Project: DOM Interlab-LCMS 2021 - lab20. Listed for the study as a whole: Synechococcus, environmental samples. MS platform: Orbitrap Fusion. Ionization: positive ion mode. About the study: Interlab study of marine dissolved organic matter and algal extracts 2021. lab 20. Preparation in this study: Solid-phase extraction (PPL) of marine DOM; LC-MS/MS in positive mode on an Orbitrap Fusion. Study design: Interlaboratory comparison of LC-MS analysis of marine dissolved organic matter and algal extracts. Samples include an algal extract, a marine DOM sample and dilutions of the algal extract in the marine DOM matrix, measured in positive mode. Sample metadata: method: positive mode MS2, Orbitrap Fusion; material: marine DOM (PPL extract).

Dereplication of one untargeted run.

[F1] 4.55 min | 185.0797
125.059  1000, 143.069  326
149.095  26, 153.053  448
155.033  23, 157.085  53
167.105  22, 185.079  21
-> The ion is C9H13O4+. (p = 1.00).
Assigned peaks: 185.079: C9H13O4+ (precursor) | 157.085: C8H13O3+ (CO lost) | 153.053: C8H9O3+ (CH4O lost) | 143.069: C7H11O3+ (C2H2O lost) | 125.059: C7H9O2+ (C2H4O2 lost)

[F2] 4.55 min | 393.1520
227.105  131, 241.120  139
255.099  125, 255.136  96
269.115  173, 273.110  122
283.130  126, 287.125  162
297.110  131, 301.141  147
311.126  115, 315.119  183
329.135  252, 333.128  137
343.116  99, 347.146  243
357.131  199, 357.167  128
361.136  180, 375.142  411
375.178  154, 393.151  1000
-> The ion is C20H25O8+. (p = 1.00).
Assigned peaks: 393.151: C20H25O8+ (precursor) | 375.142: C20H23O7+ (H2O lost) | 357.131: C20H21O6+ (2 H2O lost) | 347.146: C19H23O6+ (CH2O2 lost) | 329.135: C19H21O5+ (CH2O2 + H2O lost) | 311.126: C19H19O4+ (CH6O4 lost) | 301.141: C18H21O4+ (C2H4O4 lost) | 297.110: C18H17O4+ (C2H8O4 lost) | 287.125: C17H19O4+ | 283.130: C18H19O3+ | 273.110: C16H17O4+ | 269.115: C17H17O3+ | 255.136: C17H19O2+ | 255.099: C16H15O3+ | 241.120: C16H17O2+ | 227.105: C15H15O2+

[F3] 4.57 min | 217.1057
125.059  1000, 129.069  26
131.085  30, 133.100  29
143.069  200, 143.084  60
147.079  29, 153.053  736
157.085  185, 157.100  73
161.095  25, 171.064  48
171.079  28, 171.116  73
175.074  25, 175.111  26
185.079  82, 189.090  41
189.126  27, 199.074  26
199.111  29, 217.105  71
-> Likely formula C10H16O5 ([M+H]+, ion C10H17O5+). (p = 0.94).
Ranked candidates for C10H16O5 [M+H]+: dimethyl 4-oxooctanedioate, COC(=O)CCCC(=O)CCC(=O)OC, p=0.06 | dimethyl 3-acetylhexanedioate, COC(=O)CCC(CC(=O)OC)C(C)=O, p=0.04 | none of these, p=0.90
Assigned peaks: 217.105: C10H17O5+ (precursor) | 185.079: C9H13O4+ (CH4O lost) | 171.064: C8H11O4+ (C2H6O lost) | 157.085: C8H13O3+ (C2H4O2 lost) | 153.053: C8H9O3+ (C2H8O2 lost) | 143.069: C7H11O3+ (C3H6O2 lost) | 125.059: C7H9O2+ (C3H8O3 lost)

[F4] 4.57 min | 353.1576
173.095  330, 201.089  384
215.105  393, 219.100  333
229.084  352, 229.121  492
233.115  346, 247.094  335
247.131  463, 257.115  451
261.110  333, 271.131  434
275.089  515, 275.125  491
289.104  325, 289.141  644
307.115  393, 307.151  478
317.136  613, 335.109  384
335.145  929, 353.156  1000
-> The ion is C18H25O7+. (p = 1.00).
Assigned peaks: 353.156: C18H25O7+ (precursor) | 335.145: C18H23O6+ (H2O lost) | 317.136: C18H21O5+ (2 H2O lost) | 307.151: C17H23O5+ (CH2O2 lost) | 307.115: C16H19O6+ (C2H6O lost) | 289.141: C17H21O4+ (CH2O2 + H2O lost) | 289.104: C16H17O5+ (C2H8O2 lost) | 275.125: C16H19O4+ (C2H6O3 lost) | 275.089: C15H15O5+ (C3H10O2 lost) | 271.131: C17H19O3+ (CH6O4 lost) | 261.110: C15H17O4+ (C3H8O3 lost) | 257.115: C16H17O3+ (C2H8O4 lost) | 247.131: C15H19O3+ | 247.094: C14H15O4+ | 233.115: C14H17O3+ | 229.121: C15H17O2+ | 219.100: C13H15O3+ | 215.105: C14H15O2+ | 201.089: C13H13O2+ | 173.095: C12H13O+

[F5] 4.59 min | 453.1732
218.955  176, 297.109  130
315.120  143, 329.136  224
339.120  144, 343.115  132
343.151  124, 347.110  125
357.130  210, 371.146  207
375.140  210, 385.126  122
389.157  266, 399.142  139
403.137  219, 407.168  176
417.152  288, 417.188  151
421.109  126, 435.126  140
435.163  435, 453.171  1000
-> Likely formula C22H28O10 ([M+H]+, ion C22H29O10+). (p = 0.87).
Assigned peaks: 453.171: C22H29O10+ (precursor) | 435.163: C22H27O9+ (H2O lost) | 417.152: C22H25O8+ (2 H2O lost) | 407.168: C21H27O8+ (CH2O2 lost) | 399.142: C22H23O7+ (3 H2O lost) | 389.157: C21H25O7+ (CH2O2 + H2O lost) | 385.126: C21H21O7+ (CH8O3 lost) | 375.140: C20H23O7+ (C2H6O3 lost) | 371.146: C21H23O6+ (CH6O4 lost) | 357.130: C20H21O6+ (C2H8O4 lost) | 347.110: C18H19O7+ | 343.151: C20H23O5+ | 343.115: C19H19O6+ | 339.120: C20H19O5+ | 329.136: C19H21O5+ | 315.120: C18H19O5+

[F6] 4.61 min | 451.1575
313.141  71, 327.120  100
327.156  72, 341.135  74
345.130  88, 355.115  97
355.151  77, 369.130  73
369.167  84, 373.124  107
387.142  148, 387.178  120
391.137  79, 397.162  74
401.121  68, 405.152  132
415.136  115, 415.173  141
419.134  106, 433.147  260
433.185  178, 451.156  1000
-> The ion is C22H27O10+. (p = 1.00).
Assigned peaks: 451.156: C22H27O10+ (precursor) | 433.147: C22H25O9+ (H2O lost) | 415.136: C22H23O8+ (2 H2O lost) | 405.152: C21H25O8+ (CH2O2 lost) | 387.142: C21H23O7+ (CH2O2 + H2O lost) | 373.124: C20H21O7+ (C2H6O3 lost) | 369.130: C21H21O6+ (CH6O4 lost) | 355.151: C21H23O5+ (CH4O5 lost) | 355.115: C20H19O6+ (C2H8O4 lost) | 345.130: C19H21O6+ | 341.135: C20H21O5+ | 327.156: C20H23O4+ | 327.120: C19H19O5+ | 313.141: C19H21O4+

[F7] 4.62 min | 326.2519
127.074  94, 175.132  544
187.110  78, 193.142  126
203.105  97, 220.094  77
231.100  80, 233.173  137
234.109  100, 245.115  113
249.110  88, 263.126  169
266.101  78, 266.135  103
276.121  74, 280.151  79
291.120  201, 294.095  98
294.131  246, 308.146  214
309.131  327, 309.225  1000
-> Likely formula C15H32O6 ([M+NH4]+, ion C15H36NO6+). Likely class: Organooxygen compounds. (p = 0.99).
Assigned peaks: 309.225: C15H33O6+ (NH3 lost) | 233.173: C12H25O4+ (C3H11NO2 lost) | 193.142: C9H21O4+ | 175.132: C9H19O3+ | 127.074: C7H11O2+

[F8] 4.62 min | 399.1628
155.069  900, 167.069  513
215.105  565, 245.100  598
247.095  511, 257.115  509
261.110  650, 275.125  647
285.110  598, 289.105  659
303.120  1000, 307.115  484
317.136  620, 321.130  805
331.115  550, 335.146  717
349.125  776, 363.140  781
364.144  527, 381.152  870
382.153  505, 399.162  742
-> Ion formula probably C19H27O9+. (p = 0.84).
Assigned peaks: 399.162: C19H27O9+ (precursor) | 381.152: C19H25O8+ (H2O lost) | 363.140: C19H23O7+ (2 H2O lost) | 349.125: C18H21O7+ (CH6O2 lost) | 335.146: C18H23O6+ (CH2O2 + H2O lost) | 331.115: C18H19O6+ (CH8O3 lost) | 321.130: C17H21O6+ (C2H6O3 lost) | 317.136: C18H21O5+ (CH6O4 lost) | 307.115: C16H19O6+ (C3H8O3 lost) | 303.120: C17H19O5+ (C2H8O4 lost) | 289.105: C16H17O5+ | 285.110: C17H17O4+ | 275.125: C16H19O4+ | 261.110: C15H17O4+ | 257.115: C16H17O3+ | 247.095: C14H15O4+ | 245.100: C11H17O6+ | 215.105: C14H15O2+ | 167.069: C9H11O3+ | 155.069: C8H11O3+

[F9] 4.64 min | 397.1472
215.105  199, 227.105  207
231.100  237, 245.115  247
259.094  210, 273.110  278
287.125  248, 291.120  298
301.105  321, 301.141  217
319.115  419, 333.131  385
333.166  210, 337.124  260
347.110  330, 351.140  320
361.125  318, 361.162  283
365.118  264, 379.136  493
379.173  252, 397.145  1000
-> Likely formula C19H24O9 ([M+H]+, ion C19H25O9+). (p = 0.96).
Assigned peaks: 397.145: C19H25O9+ (precursor) | 379.136: C19H23O8+ (H2O lost) | 361.125: C19H21O7+ (2 H2O lost) | 347.110: C18H19O7+ (CH6O2 lost) | 333.131: C18H21O6+ (CH2O2 + H2O lost) | 319.115: C17H19O6+ (C2H6O3 lost) | 301.141: C18H21O4+ (CH4O5 lost) | 301.105: C17H17O5+ (C2H8O4 lost) | 291.120: C16H19O5+ | 287.125: C17H19O4+ | 273.110: C16H17O4+ | 259.094: C15H15O4+ | 245.115: C15H17O3+ | 231.100: C14H15O3+ | 227.105: C15H15O2+ | 215.105: C14H15O2+

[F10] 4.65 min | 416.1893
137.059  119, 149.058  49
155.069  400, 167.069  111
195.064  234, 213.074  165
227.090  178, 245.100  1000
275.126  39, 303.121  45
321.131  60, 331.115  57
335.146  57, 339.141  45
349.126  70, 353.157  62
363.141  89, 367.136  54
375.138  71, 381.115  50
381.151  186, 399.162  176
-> Likely formula C19H26O9 ([M+NH4]+, ion C19H30NO9+). (p = 0.95).
Assigned peaks: 399.162: C19H27O9+ (NH3 lost) | 381.151: C19H25O8+ (H2O + NH3 lost) | 367.136: C18H23O8+ (CH7NO lost) | 363.141: C19H23O7+ (2 H2O + NH3 lost) | 353.157: C18H25O7+ (CH5NO2 lost) | 349.126: C18H21O7+ (CH9NO2 lost) | 339.141: C17H23O7+ (C2H7NO2 lost) | 335.146: C18H23O6+ (CH7NO3 lost) | 331.115: C18H19O6+ (CH11NO3 lost) | 321.131: C17H21O6+ (C2H9NO3 lost) | 303.121: C17H19O5+ | 245.100: C11H17O6+ | 227.090: C11H15O5+ | 213.074: C10H13O5+ | 195.064: C10H11O4+ | 167.069: C9H11O3+ | 155.069: C8H11O3+ | 149.058: C9H9O2+ | 137.059: C8H9O2+

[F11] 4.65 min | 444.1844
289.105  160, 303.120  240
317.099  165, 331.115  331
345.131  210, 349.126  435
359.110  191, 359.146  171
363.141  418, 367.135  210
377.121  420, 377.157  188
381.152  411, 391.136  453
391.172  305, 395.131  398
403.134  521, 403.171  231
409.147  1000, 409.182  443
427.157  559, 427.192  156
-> Likely formula C20H26O10 ([M+NH4]+, ion C20H30NO10+). (p = 0.97).
Assigned peaks: 427.157: C20H27O10+ (NH3 lost) | 409.147: C20H25O9+ (H2O + NH3 lost) | 395.131: C19H23O9+ (CH7NO lost) | 391.136: C20H23O8+ (2 H2O + NH3 lost) | 381.152: C19H25O8+ (CH5NO2 lost) | 377.121: C19H21O8+ (CH9NO2 lost) | 367.135: C18H23O8+ (C2H7NO2 lost) | 363.141: C19H23O7+ (CH7NO3 lost) | 359.110: C19H19O7+ (CH11NO3 lost) | 349.126: C18H21O7+ (C2H9NO3 lost) | 345.131: C19H21O6+ (CH9NO4 lost) | 331.115: C18H19O6+ | 317.099: C17H17O6+ | 303.120: C17H19O5+

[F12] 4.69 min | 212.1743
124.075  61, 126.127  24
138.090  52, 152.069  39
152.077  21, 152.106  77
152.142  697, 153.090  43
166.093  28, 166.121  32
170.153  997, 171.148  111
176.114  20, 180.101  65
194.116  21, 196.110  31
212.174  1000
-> Likely formula C11H21N3O ([M+H]+, ion C11H22N3O+). (p = 0.78).
Assigned peaks: 212.174: C11H22N3O+ (precursor) | 171.148: C9H19N2O+ (C2H3N lost) | 170.153: C10H20NO+ (CH2N2 lost) | 152.142: C10H18N+ (CH4N2O lost) | 152.106: C9H14NO+ (C2H8N2 lost) | 138.090: C8H12NO+ (C3H10N2 lost) | 124.075: C7H10NO+ (C4H12N2 lost)

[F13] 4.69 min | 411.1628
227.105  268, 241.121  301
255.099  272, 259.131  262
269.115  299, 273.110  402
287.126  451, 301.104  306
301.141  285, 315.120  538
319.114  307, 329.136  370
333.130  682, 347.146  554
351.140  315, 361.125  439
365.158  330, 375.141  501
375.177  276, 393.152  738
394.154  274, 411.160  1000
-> Likely formula C20H26O9 ([M+H]+, ion C20H27O9+). (p = 0.95).
Assigned peaks: 411.160: C20H27O9+ (precursor) | 393.152: C20H25O8+ (H2O lost) | 375.141: C20H23O7+ (2 H2O lost) | 365.158: C19H25O7+ (CH2O2 lost) | 361.125: C19H21O7+ (CH6O2 lost) | 351.140: C18H23O7+ (C2H4O2 lost) | 347.146: C19H23O6+ (CH2O2 + H2O lost) | 333.130: C18H21O6+ (C2H6O3 lost) | 329.136: C19H21O5+ (CH6O4 lost) | 315.120: C18H19O5+ (C2H8O4 lost) | 301.141: C18H21O4+ | 301.104: C17H17O5+ | 287.126: C17H19O4+ | 273.110: C16H17O4+ | 269.115: C17H17O3+ | 259.131: C16H19O3+ | 241.121: C16H17O2+ | 227.105: C15H15O2+

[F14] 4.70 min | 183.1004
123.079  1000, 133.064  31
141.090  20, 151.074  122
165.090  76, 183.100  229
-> The ion is C10H15O3+. (p = 1.00).
Assigned peaks: 183.100: C10H15O3+ (precursor) | 165.090: C10H13O2+ (H2O lost) | 151.074: C9H11O2+ (CH4O lost) | 123.079: C8H11O+ (C2H4O2 lost)

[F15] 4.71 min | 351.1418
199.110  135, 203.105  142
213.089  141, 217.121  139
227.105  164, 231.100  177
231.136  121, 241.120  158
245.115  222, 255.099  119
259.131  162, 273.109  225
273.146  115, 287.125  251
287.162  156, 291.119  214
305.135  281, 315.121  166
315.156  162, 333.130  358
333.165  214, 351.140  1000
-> The ion is C18H23O7+. (p = 1.00).
Assigned peaks: 351.140: C18H23O7+ (precursor) | 333.130: C18H21O6+ (H2O lost) | 315.121: C18H19O5+ (2 H2O lost) | 305.135: C17H21O5+ (CH2O2 lost) | 287.125: C17H19O4+ (CH2O2 + H2O lost) | 273.146: C17H21O3+ (CH2O4 lost) | 273.109: C16H17O4+ (C2H6O3 lost) | 259.131: C16H19O3+ (C2H4O4 lost) | 255.099: C16H15O3+ (C2H8O4 lost) | 245.115: C15H17O3+ | 241.120: C16H17O2+ | 231.136: C15H19O2+ | 231.100: C14H15O3+ | 227.105: C15H15O2+ | 217.121: C14H17O2+ | 213.089: C14H13O2+ | 203.105: C13H15O2+ | 199.110: C14H15O+

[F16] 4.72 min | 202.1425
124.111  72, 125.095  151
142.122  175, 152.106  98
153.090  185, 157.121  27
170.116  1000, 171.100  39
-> The ion is C10H20NO3+. (p = 1.00).
Assigned peaks: 170.116: C9H16NO2+ (CH4O lost) | 153.090: C9H13O2+ (CH7NO lost) | 152.106: C9H14NO+ (CH6O2 lost) | 142.122: C8H16NO+ (C2H4O2 lost) | 125.095: C8H13O+ (C2H7NO2 lost) | 124.111: C8H14N+ (C2H6O3 lost)

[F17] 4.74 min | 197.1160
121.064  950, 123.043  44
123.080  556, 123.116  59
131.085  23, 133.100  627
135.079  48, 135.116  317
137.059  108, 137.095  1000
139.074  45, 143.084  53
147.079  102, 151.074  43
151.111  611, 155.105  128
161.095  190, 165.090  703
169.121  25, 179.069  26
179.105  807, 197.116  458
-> The ion is C11H17O3+. (p = 0.99).
Assigned peaks: 197.116: C11H17O3+ (precursor) | 179.105: C11H15O2+ (H2O lost) | 165.090: C10H13O2+ (CH4O lost) | 161.095: C11H13O+ (2 H2O lost) | 155.105: C9H15O2+ (C2H2O lost) | 151.111: C10H15O+ (CH2O2 lost) | 151.074: C9H11O2+ (C2H6O lost) | 147.079: C10H11O+ (CH6O2 lost) | 143.084: C11H11+ (3 H2O lost) | 139.074: C8H11O2+ (C3H6O lost) | 137.095: C9H13O+ (C2H4O2 lost) | 137.059: C8H9O2+ (C3H8O lost) | 135.116: C10H15+ (CH2O3 lost) | 135.079: C9H11O+ (C2H6O2 lost) | 133.100: C10H13+ (CH2O2 + H2O lost) | 123.116: C9H15+ (C2H2O3 lost) | 123.080: C8H11O+ (C3H6O2 lost) | 123.043: C7H7O2+ (C4H10O lost) | 121.064: C8H9O+ (C3H8O2 lost)

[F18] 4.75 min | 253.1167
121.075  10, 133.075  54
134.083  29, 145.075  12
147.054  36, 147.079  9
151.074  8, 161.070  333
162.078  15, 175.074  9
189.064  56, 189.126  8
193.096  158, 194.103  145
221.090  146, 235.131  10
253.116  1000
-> Likely formula C12H16N2O4 ([M+H]+, ion C12H17N2O4+). (p = 0.99).
Ranked candidates for C12H16N2O4 [M+H]+: methyl 3-[5-(3-methoxy-3-oxopropyl)pyrazin-2-yl]propanoate, COC(=O)CCc1cnc(CCC(=O)OC)cn1, p=0.11 | none of these, p=0.89
Assigned peaks: 253.116: C12H17N2O4+ (precursor) | 221.090: C11H13N2O3+ (CH4O lost) | 194.103: C10H14N2O2+• | 193.096: C10H13N2O2+ (C2H4O2 lost) | 189.064: C10H9N2O2+ (C2H8O2 lost) | 161.070: C9H9N2O+ (C3H8O3 lost) | 147.054: C8H7N2O+ | 133.075: C8H9N2+

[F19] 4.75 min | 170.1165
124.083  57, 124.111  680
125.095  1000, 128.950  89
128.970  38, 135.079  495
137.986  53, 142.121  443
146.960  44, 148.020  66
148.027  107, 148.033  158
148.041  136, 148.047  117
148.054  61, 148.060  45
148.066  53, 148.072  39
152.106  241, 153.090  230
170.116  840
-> The ion is C9H16NO2+. (p = 0.99).
Assigned peaks: 170.116: C9H16NO2+ (precursor) | 153.090: C9H13O2+ (NH3 lost) | 152.106: C9H14NO+ (H2O lost) | 142.121: C8H16NO+ (CO lost) | 135.079: C9H11O+ (H2O + NH3 lost) | 125.095: C8H13O+ (CH3NO lost) | 124.111: C8H14N+ (CH2O2 lost)

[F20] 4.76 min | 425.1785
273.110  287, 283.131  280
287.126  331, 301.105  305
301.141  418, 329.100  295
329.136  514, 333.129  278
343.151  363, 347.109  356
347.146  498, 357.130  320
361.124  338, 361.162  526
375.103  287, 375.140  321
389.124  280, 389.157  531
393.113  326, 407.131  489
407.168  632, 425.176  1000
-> Likely formula C21H28O9 ([M+H]+, ion C21H29O9+). (p = 0.91).
Assigned peaks: 425.176: C21H29O9+ (precursor) | 407.168: C21H27O8+ (H2O lost) | 389.157: C21H25O7+ (2 H2O lost) | 375.140: C20H23O7+ (CH6O2 lost) | 361.162: C20H25O6+ (CH2O2 + H2O lost) | 361.124: C19H21O7+ (C2H8O2 lost) | 357.130: C20H21O6+ (CH8O3 lost) | 347.146: C19H23O6+ (C2H6O3 lost) | 347.109: C18H19O7+ (C3H10O2 lost) | 343.151: C20H23O5+ (CH6O4 lost) | 329.136: C19H21O5+ (C2H8O4 lost) | 329.100: C18H17O6+ (C3H12O3 lost) | 301.141: C18H21O4+ | 287.126: C17H19O4+ | 283.131: C18H19O3+ | 273.110: C16H17O4+

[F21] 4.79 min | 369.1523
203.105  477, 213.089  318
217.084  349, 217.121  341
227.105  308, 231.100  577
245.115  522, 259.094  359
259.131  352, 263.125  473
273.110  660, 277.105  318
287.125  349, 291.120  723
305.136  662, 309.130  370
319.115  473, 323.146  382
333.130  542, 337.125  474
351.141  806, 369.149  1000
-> Likely formula C18H24O8 ([M+H]+, ion C18H25O8+). (p = 0.88).
Assigned peaks: 369.149: C18H25O8+ (precursor) | 351.141: C18H23O7+ (H2O lost) | 337.125: C17H21O7+ (CH4O lost) | 333.130: C18H21O6+ (2 H2O lost) | 323.146: C17H23O6+ (CH2O2 lost) | 319.115: C17H19O6+ (CH6O2 lost) | 309.130: C16H21O6+ (C2H4O2 lost) | 305.136: C17H21O5+ (CH2O2 + H2O lost) | 291.120: C16H19O5+ (C2H6O3 lost) | 287.125: C17H19O4+ (CH6O4 lost) | 277.105: C15H17O5+ (C3H8O3 lost) | 273.110: C16H17O4+ (C2H8O4 lost) | 263.125: C15H19O4+ | 259.131: C16H19O3+ | 259.094: C15H15O4+ | 245.115: C15H17O3+ | 231.100: C14H15O3+ | 227.105: C15H15O2+ | 217.121: C14H17O2+ | 217.084: C13H13O3+ | 203.105: C13H15O2+

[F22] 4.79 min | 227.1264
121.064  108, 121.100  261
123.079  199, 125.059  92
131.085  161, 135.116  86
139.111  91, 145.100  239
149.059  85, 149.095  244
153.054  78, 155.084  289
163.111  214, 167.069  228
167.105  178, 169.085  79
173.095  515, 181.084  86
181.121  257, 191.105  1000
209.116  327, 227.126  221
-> The ion is C12H19O4+. (p = 1.00).
Assigned peaks: 227.126: C12H19O4+ (precursor) | 209.116: C12H17O3+ (H2O lost) | 191.105: C12H15O2+ (2 H2O lost) | 181.121: C11H17O2+ (CH2O2 lost) | 181.084: C10H13O3+ (C2H6O lost) | 173.095: C12H13O+ (3 H2O lost) | 169.085: C9H13O3+ (C3H6O lost) | 167.105: C10H15O2+ (C2H4O2 lost) | 167.069: C9H11O3+ (C3H8O lost) | 163.111: C11H15O+ (CH2O2 + H2O lost) | 155.084: C12H11+ (H8O4 lost) | 153.054: C8H9O3+ (C4H10O lost) | 149.095: C10H13O+ (C2H6O3 lost) | 149.059: C9H9O2+ (C3H10O2 lost) | 145.100: C11H13+ (CH6O4 lost) | 139.111: C9H15O+ (C3H4O3 lost) | 135.116: C10H15+ (C2H4O4 lost) | 131.085: C10H11+ (C2H8O4 lost) | 125.059: C7H9O2+ | 123.079: C8H11O+ | 121.100: C9H13+ | 121.064: C8H9O+

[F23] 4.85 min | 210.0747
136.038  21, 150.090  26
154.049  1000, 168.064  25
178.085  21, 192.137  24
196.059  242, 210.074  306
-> Likely formula C10H11NO4 ([M+H]+, ion C10H12NO4+). (p = 0.77).
Assigned peaks: 210.074: C10H12NO4+ (precursor) | 196.059: C9H10NO4+ (CH2 lost) | 154.049: C7H8NO3+ (C3H4O lost)

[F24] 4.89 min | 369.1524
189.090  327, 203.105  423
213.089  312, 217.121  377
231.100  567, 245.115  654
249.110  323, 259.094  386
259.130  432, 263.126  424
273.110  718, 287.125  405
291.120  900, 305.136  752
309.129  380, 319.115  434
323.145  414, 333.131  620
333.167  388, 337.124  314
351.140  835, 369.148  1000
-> No confident match or formula.

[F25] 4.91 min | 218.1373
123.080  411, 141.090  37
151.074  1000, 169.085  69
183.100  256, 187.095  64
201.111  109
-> The ion is C10H20NO4+. (p = 1.00).
Assigned peaks: 201.111: C10H17O4+ (NH3 lost) | 187.095: C9H15O4+ (CH5N lost) | 183.100: C10H15O3+ (H2O + NH3 lost) | 169.085: C9H13O3+ (CH7NO lost) | 151.074: C9H11O2+ (CH9NO2 lost) | 123.080: C8H11O+ (C2H9NO3 lost)
